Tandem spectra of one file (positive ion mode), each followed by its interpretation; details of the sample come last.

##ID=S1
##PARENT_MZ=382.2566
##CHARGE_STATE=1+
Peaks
(69.0703,3.1)
(71.0859,8.4) (C5H11+)
(81.0701,4.4) (C6H9+)
(99.0804,9.1) (C6H11O+)
(138.1270,3.5)
(139.1110,4.2) (C9H15O+)
(156.1374,15.4) (C9H18NO+)
(161.1320,2.1)
(165.1267,10.4) (C11H17O+)
(166.1220,14.5) (C10H16NO+)
(206.1527,3.5)
(224.1629,6.2)
(304.2258,15.2) (C19H30NO2+ (loss of C2H6O3))
(307.2248,2.1)
(322.2361,48.6) (C19H32NO3+ (loss of C2H4O2))
(323.2438,4.8)
(340.2466,100.0) (C19H34NO4+ (loss of C2H2O))
Assignment: Ion formula C21H36NO5+; adduct and structure open. Retention time: 24.1 min.

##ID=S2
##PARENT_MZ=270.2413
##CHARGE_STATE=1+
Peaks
(69.0704,6.9) (C5H9+)
(81.0700,4.2) (C6H9+)
(83.0858,6.1) (C6H11+)
(95.0857,4.4) (C7H11+)
(97.1014,6.5) (C7H13+)
(100.1120,3.6) (C6H14N+)
(109.1010,4.3) (C8H13+)
(114.1275,28.2) (C7H16N+)
(116.9845,1.7)
(133.1011,1.7) (C10H13+)
(135.1165,1.8) (C10H15+)
(154.1219,9.8) (C9H16NO+)
(155.1058,1.8) (C9H15O2+)
(158.9948,4.0)
(172.1325,19.2) (C9H18NO2+ (loss of C7H14))
(174.9895,1.6)
(217.1943,1.7) (C16H25+ (loss of 2 H2O + NH3))
(247.0461,20.0)
(252.2050,2.6)
(252.2307,29.7) (C16H30NO+ (loss of H2O))
(265.0565,6.0)
(270.2419,100.0) (precursor)
Assignment: Ion formula C16H32NO2+; adduct and structure open. Retention time: 24.2 min.

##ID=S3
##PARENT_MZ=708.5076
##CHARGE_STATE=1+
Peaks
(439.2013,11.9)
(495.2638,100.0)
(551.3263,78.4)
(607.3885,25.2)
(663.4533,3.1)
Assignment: No confident match or formula. Retention time: 24.1 min.

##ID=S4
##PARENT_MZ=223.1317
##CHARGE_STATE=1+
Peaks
(67.0547,12.7) (C5H7+)
(69.0703,20.9) (C5H9+)
(81.0701,27.5) (C6H9+)
(83.0856,22.3) (C6H11+)
(93.0700,34.8) (C7H9+)
(95.0857,11.8) (C7H11+)
(97.0649,25.6) (C6H9O+)
(107.0854,18.6) (C8H11+)
(111.0804,11.8) (C7H11O+)
(121.1009,70.6) (C9H13+)
(125.0593,48.7) (C7H9O2+ (loss of C6H10O))
(135.0799,11.8) (C9H11O+ (loss of C4H8O2))
(135.1163,13.9) (C10H15+ (loss of C3H4O3))
(139.0749,36.0) (C8H11O2+ (loss of C5H8O))
(149.1319,18.1) (C11H17+ (loss of C2H2O3))
(153.0904,12.7) (C9H13O2+ (loss of C4H6O))
(159.1160,18.1) (C12H15+ (loss of CH2O2 + H2O))
(167.1425,43.2) (C11H19O+ (loss of C2O2))
(177.1266,24.2) (C12H17O+ (loss of CH2O2))
(195.1373,100.0) (C12H19O2+ (loss of CO))
(205.1212,13.6) (C13H17O2+ (loss of H2O))
(223.1320,96.7) (precursor)
Assignment: Ion formula C13H19O3+; adduct and structure open. Retention time: 24.1 min.

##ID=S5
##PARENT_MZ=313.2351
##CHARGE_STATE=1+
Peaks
(55.0547,3.3)
(57.0704,3.5)
(67.0546,3.1)
(69.0703,12.9) (C5H9+)
(71.0859,23.4) (C5H11+)
(81.0702,13.8) (C6H9+)
(85.0285,4.7) (C4H5O2+)
(93.0699,5.0) (C7H9+)
(95.0856,6.8) (C7H11+)
(97.0647,6.5) (C6H9O+)
(97.1013,6.3) (C7H13+)
(99.0804,35.5) (C6H11O+)
(111.1166,3.1)
(121.1009,16.0) (C9H13+)
(139.1112,16.2) (C9H15O+)
(157.1217,100.0) (C9H17O2+)
(161.1315,5.8) (C12H17+)
(179.1423,6.3) (C12H19O+)
(197.1529,22.1) (C12H21O2+)
(207.1368,4.8)
(225.1474,14.4) (C13H21O3+ (loss of C5H12O))
(295.2249,5.8) (C18H31O3+ (loss of H2O))
Assignment: Ion formula C18H33O4+; adduct and structure open. Retention time: 24.1 min.

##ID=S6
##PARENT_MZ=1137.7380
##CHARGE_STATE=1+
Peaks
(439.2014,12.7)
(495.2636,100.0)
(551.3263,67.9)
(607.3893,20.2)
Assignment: Not annotated. Retention time: 24.9 min.

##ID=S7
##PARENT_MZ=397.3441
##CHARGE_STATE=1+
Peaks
(57.0704,11.8) (C4H9+)
(71.0859,4.3) (C5H11+)
(81.0701,9.0) (C6H9+)
(95.0856,9.2) (C7H11+)
(97.1013,4.0) (C7H13+)
(109.1013,7.4) (C8H13+)
(145.1009,3.6) (C11H13+)
(159.1160,4.3) (C12H15+)
(161.1321,3.7) (C12H17+)
(173.1324,8.9) (C13H17+)
(185.1315,3.5) (C14H17+)
(187.1478,3.7) (C14H19+)
(225.1629,3.8) (C17H21+)
(266.2022,3.9)
(267.2102,10.8) (C20H27+)
(271.2419,13.2) (C20H31+)
(285.2208,14.6) (C20H29O+)
(297.2575,8.4) (C22H33+)
(315.2665,7.1) (C22H35O+ (loss of C6H10))
(327.2686,8.6) (C23H35O+ (loss of C5H10))
(379.3340,44.0) (C28H43+ (loss of H2O))
(397.3454,100.0) (precursor)
Assignment: Ion formula C28H45O+; adduct and structure open. Retention time: 24.6 min.

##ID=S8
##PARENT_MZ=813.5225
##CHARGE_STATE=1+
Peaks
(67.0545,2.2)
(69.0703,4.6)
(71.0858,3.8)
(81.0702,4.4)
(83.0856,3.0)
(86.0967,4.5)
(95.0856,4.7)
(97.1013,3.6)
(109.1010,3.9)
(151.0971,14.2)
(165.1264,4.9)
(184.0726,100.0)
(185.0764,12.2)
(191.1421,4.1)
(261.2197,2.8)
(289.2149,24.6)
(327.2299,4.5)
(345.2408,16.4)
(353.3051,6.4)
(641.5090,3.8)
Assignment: Unknown. Retention time: 24.4 min.

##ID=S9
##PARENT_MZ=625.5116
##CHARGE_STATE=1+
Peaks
(70.0654,4.3) (C4H8N+)
(81.0702,4.3) (C6H9+)
(83.0607,10.3) (C4H7N2+)
(83.0859,6.1) (C6H11+)
(84.0446,30.4) (C4H6NO+)
(84.0810,12.2) (C5H10N+)
(97.1012,5.9) (C7H13+)
(101.0709,16.7) (C4H9N2O+)
(115.0864,12.2) (C5H11N2O+)
(129.0654,43.8) (C5H9N2O2+)
(129.1019,14.7) (C6H13N2O+)
(130.0494,100.0) (C5H8NO3+)
(135.1160,5.0) (C10H15+)
(147.0758,36.1) (C5H11N2O3+)
(219.2098,5.5) (C16H27+)
(237.2203,23.4) (C16H29O+)
(254.2464,28.8) (C16H32NO+)
(272.2574,14.1) (C16H34NO2+)
(366.2618,5.6) (C21H36NO4+)
(383.2817,5.5)
(383.3312,8.7)
(513.3459,7.4)
Assignment: Likely formula C36H68N2O6 ([M+H]+, ion C36H69N2O6+). Retention time: 24.3 min.
Structure candidates for C36H68N2O6 [M+H]+, most likely first: CC(C)CCCCCCCCCCCC(=O)OC(CCCCCCCCCCC(C)C)CC(=O)NC(CCC(N)=O)C(=O)O (in silico) 11%; CCCCCCCCCCCCCC(CC(=O)NC(CCC(N)=O)C(=O)O)OC(=O)CCCCCCCCCCCC(C)C (in silico) 4%; not listed 85%

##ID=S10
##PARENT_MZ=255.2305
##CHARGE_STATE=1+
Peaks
(55.0548,26.0) (C4H7+)
(57.0704,100.0) (C4H9+)
(69.0703,75.6) (C5H9+)
(71.0859,82.7) (C5H11+)
(81.0700,60.5) (C6H9+)
(83.0857,98.9) (C6H11+)
(85.1015,53.3) (C6H13+)
(95.0856,50.6) (C7H11+)
(97.0648,40.1) (C6H9O+)
(97.1012,83.4) (C7H13+)
(98.9842,92.5)
(107.0855,41.5) (C8H11+)
(109.1010,50.0) (C8H13+)
(111.0804,31.8) (C7H11O+)
(121.1009,59.7) (C9H13+)
(125.0960,41.3) (C8H13O+)
(135.1163,75.6) (C10H15+)
(139.1108,34.1) (C9H15O+)
(149.1318,73.8)
(163.1474,47.5)
(219.2100,71.4) (C16H27+ (loss of 2 H2O))
(237.2200,29.1) (C16H29O+ (loss of H2O))
Assignment: Ion formula C16H31O2+; adduct and structure open. Retention time: 24.2 min.

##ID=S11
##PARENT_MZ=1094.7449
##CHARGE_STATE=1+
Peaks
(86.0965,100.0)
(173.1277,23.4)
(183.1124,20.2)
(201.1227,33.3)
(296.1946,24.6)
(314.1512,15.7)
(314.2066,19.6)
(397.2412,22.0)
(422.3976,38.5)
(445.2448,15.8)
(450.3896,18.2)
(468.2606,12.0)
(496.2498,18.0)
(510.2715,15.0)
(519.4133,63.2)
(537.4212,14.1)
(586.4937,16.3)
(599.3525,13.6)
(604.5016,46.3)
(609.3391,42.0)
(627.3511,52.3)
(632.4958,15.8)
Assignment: No annotation. Retention time: 24.8 min.

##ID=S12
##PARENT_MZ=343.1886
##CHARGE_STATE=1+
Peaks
(93.0367,2.9)
(95.0854,7.7) (C7H11+)
(133.1003,3.1)
(147.1159,4.1) (C11H15+)
(159.1159,12.5) (C12H15+)
(197.0800,100.0) (C10H13O4+)
(231.1001,2.9)
(237.0897,6.4)
(240.2314,14.0)
(247.0962,2.7)
(251.1420,7.0) (C18H19O+ (loss of C3H8O3))
(279.1363,49.9) (C19H19O2+ (loss of C2H8O2))
(283.1684,8.2) (C19H23O2+ (loss of C2H4O2))
(293.1524,8.3) (C20H21O2+ (loss of CH6O2))
(294.1602,7.5)
(297.1837,2.7)
(310.1559,3.4)
(311.1619,30.2)
(312.1701,7.8)
(325.1796,8.2) (C21H25O3+ (loss of H2O))
(328.1654,32.9) (C20H24O4+•)
(343.1892,24.4) (precursor)
Assignment: Ion formula C21H27O4+; adduct and structure open. Retention time: 24.5 min.

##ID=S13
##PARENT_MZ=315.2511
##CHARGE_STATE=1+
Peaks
(81.0702,12.4) (C6H9+)
(95.0854,4.8) (C7H11+)
(97.0649,2.1) (C6H9O+)
(97.1010,2.7) (C7H13+)
(107.0854,2.2) (C8H11+)
(111.1166,7.8) (C8H15+)
(121.1008,41.3) (C9H13+)
(139.1111,86.2) (C9H15O+)
(149.0955,13.6) (C10H13O+)
(157.1218,17.1) (C9H17O2+)
(167.1060,7.6) (C10H15O2+)
(185.1163,17.7) (C10H17O3+)
(203.1269,100.0) (C10H19O4+)
(259.1891,6.7) (C14H27O4+ (loss of C4H8))
Assignment: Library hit: Dibutyl sebacate; C18H34O4; [M+H]+; C(C)CCOC(=O)CCCCCCCCC(=O)OCCCC. Class: Lipids and lipid-like molecules / Fatty Acyls. Retention time: 24.7 min.

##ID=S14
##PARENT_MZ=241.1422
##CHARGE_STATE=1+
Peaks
(69.0703,19.9) (C5H9+)
(79.0546,11.6) (C6H7+)
(81.0700,29.1) (C6H9+)
(85.0286,9.7) (C4H5O2+)
(93.0699,30.2) (C7H9+)
(95.0855,15.9) (C7H11+)
(97.0649,19.6) (C6H9O+)
(107.0854,23.5) (C8H11+)
(119.0850,9.9) (C9H11+)
(121.1008,91.7) (C9H13+)
(125.0593,25.2) (C7H9O2+)
(139.0747,17.2) (C8H11O2+)
(139.1111,60.3) (C9H15O+)
(149.0956,11.9) (C10H13O+ (loss of C3H8O3))
(149.1319,9.5) (C11H17+ (loss of C2H4O4))
(167.1061,14.1) (C10H15O2+ (loss of C3H6O2))
(167.1423,24.8) (C11H19O+ (loss of C2H2O3))
(177.1265,10.5) (C12H17O+ (loss of CH2O2 + H2O))
(185.1163,14.6) (C10H17O3+ (loss of C3H4O))
(195.1372,68.2) (C12H19O2+ (loss of CH2O2))
(223.1319,100.0) (C13H19O3+ (loss of H2O))
(241.1410,16.7) (precursor)
Assignment: Likely formula C13H20O4 ([M+H]+, ion C13H21O4+). Retention time: 24.1 min.

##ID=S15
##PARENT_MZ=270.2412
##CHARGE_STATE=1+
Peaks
(57.0704,14.1) (C4H9+)
(69.0702,9.9) (C5H9+)
(71.0858,13.3) (C5H11+)
(81.0700,2.3) (C6H9+)
(83.0857,6.3) (C6H11+)
(95.0856,6.7) (C7H11+)
(97.1012,4.6) (C7H13+)
(100.1121,3.9) (C6H14N+)
(109.1011,5.4) (C8H13+)
(114.1274,32.4) (C7H16N+)
(116.9843,2.3)
(147.1159,2.3) (C11H15+)
(154.1218,12.2) (C9H16NO+)
(158.1533,38.5) (C9H20NO+)
(158.9938,2.6)
(172.1324,19.4) (C9H18NO2+ (loss of C7H14))
(173.0100,2.1)
(217.1949,2.3) (C16H25+ (loss of 2 H2O + NH3))
(247.0468,22.7)
(252.2307,29.1) (C16H30NO+ (loss of H2O))
(265.0565,8.3)
(270.2418,100.0) (precursor)
Assignment: Ion formula C16H32NO2+; adduct and structure open. Retention time: 24.6 min.

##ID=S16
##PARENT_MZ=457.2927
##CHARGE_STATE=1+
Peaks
(81.0700,5.8) (C6H9+)
(85.0650,3.2)
(93.0699,5.0) (C7H9+)
(95.0857,10.0) (C7H11+)
(107.0854,4.9) (C8H11+)
(109.1012,4.6) (C8H13+)
(113.0962,3.6)
(119.0852,4.3) (C9H11+)
(121.1008,12.6) (C9H13+)
(133.1006,4.3) (C10H13+)
(135.1163,3.4)
(147.1163,5.5) (C11H15+)
(149.1320,4.3) (C11H17+)
(161.1321,4.1) (C12H17+)
(181.0854,3.6)
(189.1628,3.1)
(195.1003,2.8)
(197.0800,100.0) (C10H13O4+)
(231.1005,6.1) (C14H15O3+)
(237.1114,9.6) (C13H17O4+)
(263.1272,3.6)
(457.2865,7.9)
Assignment: Formula only (level 4): ion C28H41O5+; adduct uncertain. Retention time: 24.4 min.

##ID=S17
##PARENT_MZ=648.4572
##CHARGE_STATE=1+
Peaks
(57.0704,13.2) (C4H9+)
(67.0546,10.7) (C5H7+)
(67.8959,4.7)
(69.0702,15.5) (C5H9+)
(71.0858,11.4) (C5H11+)
(81.0700,22.7) (C6H9+)
(83.0856,27.4) (C6H11+)
(95.0857,23.4) (C7H11+)
(97.1009,23.2) (C7H13+)
(109.1010,38.0) (C8H13+)
(111.1166,12.9) (C8H15+)
(121.1006,5.2) (C9H13+)
(123.1164,20.8) (C9H15+)
(135.1163,6.0) (C10H15+)
(145.0600,15.0)
(184.0723,34.2) (C5H15NO4P+)
(266.2463,5.1) (C17H32NO+)
(442.2952,5.7)
(495.2611,11.2)
(507.4409,100.0) (C32H59O4+)
(536.2994,5.4)
(592.3978,24.8) (C30H59NO8P+ (loss of C4H8))
Assignment: Ion formula C34H67NO8P+; adduct and structure open. Likely class: Glycerophospholipids. Retention time: 24.3 min.

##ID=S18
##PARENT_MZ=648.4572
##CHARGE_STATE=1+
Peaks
(57.0704,9.8) (C4H9+)
(67.0545,8.0) (C5H7+)
(69.0703,21.6) (C5H9+)
(71.0860,4.5) (C5H11+)
(81.0701,24.1) (C6H9+)
(83.0855,18.4) (C6H11+)
(85.1014,4.6) (C6H13+)
(95.0856,31.1) (C7H11+)
(97.1012,19.8) (C7H13+)
(109.1009,23.5) (C8H13+)
(111.1167,13.2) (C8H15+)
(121.1007,9.1) (C9H13+)
(123.1163,16.1) (C9H15+)
(135.1164,5.3) (C10H15+)
(137.1320,8.7) (C10H17+)
(149.1317,5.2) (C11H17+)
(184.0723,22.4) (C5H15NO4P+)
(442.2947,10.4)
(495.2639,9.0)
(507.4408,100.0) (C32H59O4+)
(536.2953,5.1)
(592.3973,25.2) (C30H59NO8P+ (loss of C4H8))
Assignment: Ion formula C34H67NO8P+; adduct and structure open. Likely class: Glycerophospholipids. Retention time: 24.6 min.

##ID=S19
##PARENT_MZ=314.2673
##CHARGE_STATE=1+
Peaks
(57.0702,7.2) (C4H9+)
(62.0604,6.7) (C2H8NO+)
(67.0547,2.1)
(69.0701,3.5)
(81.0699,2.1)
(83.0857,3.2)
(90.0549,3.6)
(97.1011,3.0)
(109.1010,7.7) (C8H13+)
(114.1275,100.0) (C7H16N+)
(142.1585,83.3) (C9H20N+)
(154.1224,21.9) (C9H16NO+)
(155.1060,6.8) (C9H15O2+)
(172.1325,84.6) (C9H18NO2+)
(173.1161,8.1) (C9H17O3+)
(182.1534,27.7) (C11H20NO+)
(200.1638,87.2) (C11H22NO2+)
(250.0448,2.4)
(252.2317,6.1) (C16H30NO+ (loss of C2H6O2))
(270.2414,39.1) (C16H32NO2+ (loss of C2H4O))
(296.2557,14.2)
(314.2679,17.4) (precursor)
Assignment: Best ion formula, uncertain: C18H36NO3+. Retention time: 24.6 min.

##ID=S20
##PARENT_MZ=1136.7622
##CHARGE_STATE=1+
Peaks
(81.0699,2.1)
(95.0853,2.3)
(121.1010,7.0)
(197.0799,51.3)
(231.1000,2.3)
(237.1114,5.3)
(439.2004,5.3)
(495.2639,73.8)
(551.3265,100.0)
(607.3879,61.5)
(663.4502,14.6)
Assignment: Not annotated. Retention time: 24.4 min.

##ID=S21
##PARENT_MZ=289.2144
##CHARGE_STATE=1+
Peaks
(81.0700,9.9) (C6H9+)
(95.0856,9.8) (C7H11+)
(105.0698,12.3) (C8H9+)
(107.0854,15.0) (C8H11+)
(119.0853,16.4) (C9H11+)
(121.0645,10.7) (C8H9O+)
(121.1009,6.9) (C9H13+)
(131.0850,6.6) (C10H11+)
(133.1006,9.3) (C10H13+)
(135.0800,8.6) (C9H11O+)
(147.1162,9.2) (C11H15+)
(161.1318,15.2) (C12H17+)
(163.1110,15.0) (C11H15O+)
(173.1316,6.7) (C13H17+)
(175.1474,8.7) (C13H19+)
(177.1266,28.0) (C12H17O+)
(187.1473,7.4) (C14H19+)
(191.1423,7.2) (C13H19O+ (loss of C6H10O))
(243.2099,7.0) (C18H27+ (loss of CH2O2))
(261.2200,37.2) (C18H29O+ (loss of CO))
(271.2045,14.0) (C19H27O+ (loss of H2O))
(289.2149,100.0) (precursor)
Assignment: Ion formula C19H29O2+; adduct and structure open. Retention time: 24.1 min.

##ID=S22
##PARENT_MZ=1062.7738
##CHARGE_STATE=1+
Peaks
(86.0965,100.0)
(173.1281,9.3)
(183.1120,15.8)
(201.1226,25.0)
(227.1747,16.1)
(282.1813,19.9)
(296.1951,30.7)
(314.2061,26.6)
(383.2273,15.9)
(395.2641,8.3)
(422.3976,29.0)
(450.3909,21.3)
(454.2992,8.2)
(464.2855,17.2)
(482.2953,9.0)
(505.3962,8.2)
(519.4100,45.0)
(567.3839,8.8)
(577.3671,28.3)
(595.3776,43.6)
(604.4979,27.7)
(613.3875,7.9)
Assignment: Not annotated. Retention time: 24.9 min.

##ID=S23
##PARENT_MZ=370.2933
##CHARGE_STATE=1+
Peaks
(58.0657,18.3)
(71.0857,6.4) (C5H11+)
(76.0760,8.7)
(99.0804,7.7) (C6H11O+)
(165.1267,14.9) (C11H17O+)
(177.1263,3.4)
(181.1580,10.5) (C12H21O+)
(191.1422,2.3)
(251.1639,4.9)
(251.2359,2.1)
(261.2201,13.0) (C18H29O+)
(271.2040,4.2) (C19H27O+ (loss of C2H13NO3))
(279.2306,5.1) (C18H31O2+ (loss of C3H9NO2))
(289.2148,42.5) (C19H29O2+ (loss of C2H11NO2))
(307.2252,100.0) (C19H31O3+ (loss of C2H9NO))
(339.3239,10.3)
Assignment: Ion formula C21H40NO4+; adduct and structure open. Retention time: 24.1 min.

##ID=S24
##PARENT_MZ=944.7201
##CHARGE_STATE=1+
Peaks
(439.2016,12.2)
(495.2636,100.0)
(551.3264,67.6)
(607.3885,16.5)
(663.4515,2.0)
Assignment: No annotation. Retention time: 24.9 min.

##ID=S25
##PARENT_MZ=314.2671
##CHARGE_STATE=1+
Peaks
(57.0704,2.6)
(69.0703,4.4) (C5H9+)
(81.0703,2.0)
(83.0857,2.5)
(90.0551,4.4) (C3H8NO2+)
(95.0859,2.2)
(109.1010,7.0) (C8H13+)
(114.1275,93.1) (C7H16N+)
(142.1585,100.0) (C9H20N+)
(154.1219,17.7) (C9H16NO+)
(155.1064,5.0) (C9H15O2+)
(172.1325,78.8) (C9H18NO2+)
(173.1165,11.1) (C9H17O3+)
(182.1532,25.4) (C11H20NO+)
(200.1637,93.9) (C11H22NO2+)
(252.2315,10.9) (C16H30NO+ (loss of C2H6O2))
(270.2417,35.3) (C16H32NO2+ (loss of C2H4O))
(296.2563,12.8)
(314.2671,17.7) (precursor)
Assignment: Best ion formula, uncertain: C18H36NO3+. Retention time: 24.2 min.

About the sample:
Organism or sample type: Pseudoalteromonas denitrificans
MS platform: Q Exactive Plus
Preparation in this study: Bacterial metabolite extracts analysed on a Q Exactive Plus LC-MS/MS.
Material: bacterial metabolite extract
Setting: Wadden Sea isolate
Data set: microbeMASST submission MPI Bremen
Keywords: Bacteria, Metabolite extract
